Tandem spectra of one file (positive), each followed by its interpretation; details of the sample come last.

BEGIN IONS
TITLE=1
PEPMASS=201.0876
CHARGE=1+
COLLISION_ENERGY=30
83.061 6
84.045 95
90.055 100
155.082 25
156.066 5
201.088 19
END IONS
Level 3: related to the [M+H]+ ion of Pyroglutamylglycine, O=C(O)CNC(=O)C1CCC(=O)N1, with +CH2 (+14.0157 Da). (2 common, 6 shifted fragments) Formula C8H12N2O4, [M+H]+. The link is tentative. RT = 8.9 min.
Peaks: 84.045 = C4H6NO+ | 90.055 = C3H8NO2+ | 155.082 = C7H11N2O2+ (loss of CH2O2) | 156.066 = C7H10NO3+ (loss of CH3NO) | 201.088 = precursor

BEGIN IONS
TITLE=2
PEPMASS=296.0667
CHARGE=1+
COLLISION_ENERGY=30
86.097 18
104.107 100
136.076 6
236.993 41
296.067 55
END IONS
[M+K]+ of C8H20NO6P: Glycero-3-phosphocholine, C[N+](C)(C)CCOP(=O)([O-])OCC(O)CO. Class: Glycerophospholipids. Confidence 0.95. RT = 8.7 min.
Possible structures for C8H20NO6P [M+K]+ (probability): Glycero-3-phosphocholine, C[N+](C)(C)CCOP(=O)([O-])OCC(O)CO, p=95% | other, p=5%
Peaks: 86.097 = C5H12N+ | 104.107 = C5H14NO+ choline | 136.076 = C8H10NO+ | 236.993 = C5H11KO6P+ (loss of C3H9N) | 296.067 = precursor

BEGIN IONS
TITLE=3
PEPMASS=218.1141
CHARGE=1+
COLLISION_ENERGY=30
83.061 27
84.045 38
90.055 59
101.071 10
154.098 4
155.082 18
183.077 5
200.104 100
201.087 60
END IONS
The ion is C8H16N3O4+. Class: Carboxylic acids and derivatives. Confidence 1.00. RT = 8.9 min.
Peaks: 83.061 = C4H7N2+ | 84.045 = C4H6NO+ | 90.055 = C3H8NO2+ | 101.071 = C4H9N2O+ | 154.098 = C7H12N3O+ (loss of CH2O2 + H2O) | 155.082 = C7H11N2O2+ (loss of CH5NO2) | 183.077 = C8H11N2O3+ (loss of H2O + NH3) | 200.104 = C8H14N3O3+ (loss of H2O) | 201.087 = C8H13N2O4+ (loss of NH3)

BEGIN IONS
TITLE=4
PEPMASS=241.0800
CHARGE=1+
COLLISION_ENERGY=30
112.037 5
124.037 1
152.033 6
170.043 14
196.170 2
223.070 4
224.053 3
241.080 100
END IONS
Likely formula C8H14N2O5 ([M+Na]+, ion C8H14N2NaO5+). Class: Carboxylic acids and derivatives. Confidence 1.00. RT = 8.9 min.
Possible structures for C8H14N2O5 [M+Na]+ (probability): Alanine glutamate, CC(N)C(=O)NC(CCC(=O)O)C(=O)O, p=25% | r-glutamyl alanine, CC(NC(=O)C(N)CCC(=O)O)C(=O)O, p=24% | CC(NC(=O)CCC(N)C(=O)O)C(=O)O, p=5% | other, p=46%
Peaks: 112.037 = C3H7NNaO2+ | 124.037 = C4H7NNaO2+ | 152.033 = C5H7NNaO3+ (loss of C3H7NO2) | 170.043 = C5H9NNaO4+ (loss of C3H5NO) | 223.070 = C8H12N2NaO4+ (loss of H2O) | 224.053 = C8H11NNaO5+ (loss of NH3) | 241.080 = precursor

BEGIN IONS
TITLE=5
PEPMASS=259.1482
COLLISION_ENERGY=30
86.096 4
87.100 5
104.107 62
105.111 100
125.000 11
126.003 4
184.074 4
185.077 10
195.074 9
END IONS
Unassigned. RT = 8.8 min

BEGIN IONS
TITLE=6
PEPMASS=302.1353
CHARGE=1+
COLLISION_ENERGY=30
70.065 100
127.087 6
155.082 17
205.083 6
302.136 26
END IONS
The ion is C12H20N3O6+. Class: Polypeptides. Confidence 1.00. RT = 8.8 min.
Peaks: 70.065 = C4H8N+ | 127.087 = C6H11N2O+ | 155.082 = C7H11N2O2+ | 205.083 = C7H13N2O5+ (loss of C5H7NO) | 302.136 = precursor

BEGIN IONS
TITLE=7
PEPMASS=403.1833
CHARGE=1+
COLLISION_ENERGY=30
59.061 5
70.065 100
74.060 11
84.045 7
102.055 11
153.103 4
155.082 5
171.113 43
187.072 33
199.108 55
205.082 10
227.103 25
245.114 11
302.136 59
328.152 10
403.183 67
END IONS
Likely formula C16H26N4O8 ([M+H]+, ion C16H27N4O8+). Class: Polypeptides. Confidence 1.00. RT = 9.0 min.
Possible structures for C16H26N4O8 [M+H]+ (probability): CC(O)C(N)C(=O)N1CCCC1C(=O)NC(CCC(=O)O)C(=O)NCC(=O)O (in silico), p=22% | other, p=78%
Peaks: 59.061 = C2H7N2+ | 70.065 = C4H8N+ | 74.060 = C3H8NO+ | 84.045 = C4H6NO+ | 102.055 = C4H8NO2+ | 153.103 = C8H13N2O+ | 155.082 = C7H11N2O2+ | 171.113 = C8H15N2O2+ | 187.072 = C7H11N2O4+ | 199.108 = C9H15N2O3+ | 205.082 = C7H13N2O5+ | 227.103 = C10H15N2O4+ | 245.114 = C10H17N2O5+ | 302.136 = C12H20N3O6+ | 328.152 = C14H22N3O6+ (loss of C2H5NO2) | 403.183 = precursor

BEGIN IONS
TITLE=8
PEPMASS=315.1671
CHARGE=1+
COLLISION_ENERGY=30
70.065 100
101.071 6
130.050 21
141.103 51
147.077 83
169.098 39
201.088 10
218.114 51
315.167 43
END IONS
Likely formula C13H22N4O5 ([M+H]+, ion C13H23N4O5+). Confidence 0.93. RT = 8.8 min.
Peaks: 70.065 = C4H8N+ | 101.071 = C4H9N2O+ | 130.050 = C5H8NO3+ | 141.103 = C7H13N2O+ | 147.077 = C5H11N2O3+ | 169.098 = C8H13N2O2+ | 201.088 = C8H13N2O4+ | 218.114 = C8H16N3O4+ (loss of C5H7NO) | 315.167 = precursor

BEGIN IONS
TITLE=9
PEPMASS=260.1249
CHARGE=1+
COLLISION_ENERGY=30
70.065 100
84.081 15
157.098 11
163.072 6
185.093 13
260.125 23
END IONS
Likely formula C10H17N3O5 ([M+H]+, ion C10H18N3O5+). Confidence 1.00. RT = 8.9 min.
Possible structures for C10H17N3O5 [M+H]+ (probability): Pro-Ser-Gly, O=C(O)CNC(=O)C(CO)NC(=O)C1CCCN1, p=45% | other, p=55%
Peaks: 70.065 = C4H8N+ | 84.081 = C5H10N+ | 157.098 = C7H13N2O2+ | 163.072 = C5H11N2O4+ (loss of C5H7NO) | 185.093 = C8H13N2O3+ (loss of C2H5NO2) | 260.125 = precursor

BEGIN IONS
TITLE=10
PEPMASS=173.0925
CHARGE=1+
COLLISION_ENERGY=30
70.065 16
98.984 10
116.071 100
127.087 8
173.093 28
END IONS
Glycyl-L-proline, NCC(=O)N1CCCC1C(=O)O or a close isomer (C7H12N2O3, [M+H]+). Confidence 0.90. RT = 8.7 min.
Possible structures for C7H12N2O3 [M+H]+ (probability): Glycyl-L-proline, NCC(=O)N1CCCC1C(=O)O, p=90% | other, p=10%
Peaks: 70.065 = C4H8N+ | 116.071 = C5H10NO2+ (loss of C2H3NO) | 127.087 = C6H11N2O+ (loss of CH2O2) | 173.093 = precursor

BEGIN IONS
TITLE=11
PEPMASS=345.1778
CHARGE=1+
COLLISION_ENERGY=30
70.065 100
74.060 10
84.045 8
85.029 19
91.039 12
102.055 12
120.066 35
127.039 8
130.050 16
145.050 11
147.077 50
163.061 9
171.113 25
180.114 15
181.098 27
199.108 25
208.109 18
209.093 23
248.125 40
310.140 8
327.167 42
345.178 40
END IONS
Likely formula C14H24N4O6 ([M+H]+, ion C14H25N4O6+). Confidence 1.00. RT = 9.0 min.
Possible structures for C14H24N4O6 [M+H]+ (probability): Pro-Thr-Gln, CC(O)C(NC(=O)C1CCCN1)C(=O)NC(CCC(N)=O)C(=O)O, p=10% | Pro-Gln-Thr, CC(O)C(NC(=O)C(CCC(N)=O)NC(=O)C1CCCN1)C(=O)O, p=3% | other, p=87%
Peaks: 70.065 = C4H8N+ | 74.060 = C3H8NO+ | 84.045 = C4H6NO+ | 85.029 = C4H5O2+ | 91.039 = C3H7O3+ | 102.055 = C4H8NO2+ | 120.066 = C4H10NO3+ | 127.039 = C6H7O3+ | 130.050 = C5H8NO3+ | 145.050 = C6H9O4+ | 147.077 = C5H11N2O3+ | 163.061 = C6H11O5+ | 171.113 = C8H15N2O2+ | 180.114 = C9H14N3O+ | 181.098 = C9H13N2O2+ | 199.108 = C9H15N2O3+ | 208.109 = C10H14N3O2+ | 209.093 = C10H13N2O3+ | 248.125 = C9H18N3O5+ (loss of C5H7NO) | 310.140 = C14H20N3O5+ (loss of H2O + NH3) | 327.167 = C14H23N4O5+ (loss of H2O) | 345.178 = precursor

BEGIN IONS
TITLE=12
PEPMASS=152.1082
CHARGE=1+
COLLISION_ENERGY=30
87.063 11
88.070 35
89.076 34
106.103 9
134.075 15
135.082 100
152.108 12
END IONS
No annotation. RT = 8.8 min

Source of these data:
Organism or sample type: Homo sapiens
Acquired on: Thermo Q Exactive Plus Orbitrap
This injection: time: time point 17; material: jejunum lumen supernatant; method: HILIC, positive mode; factor: Time point 17
Project: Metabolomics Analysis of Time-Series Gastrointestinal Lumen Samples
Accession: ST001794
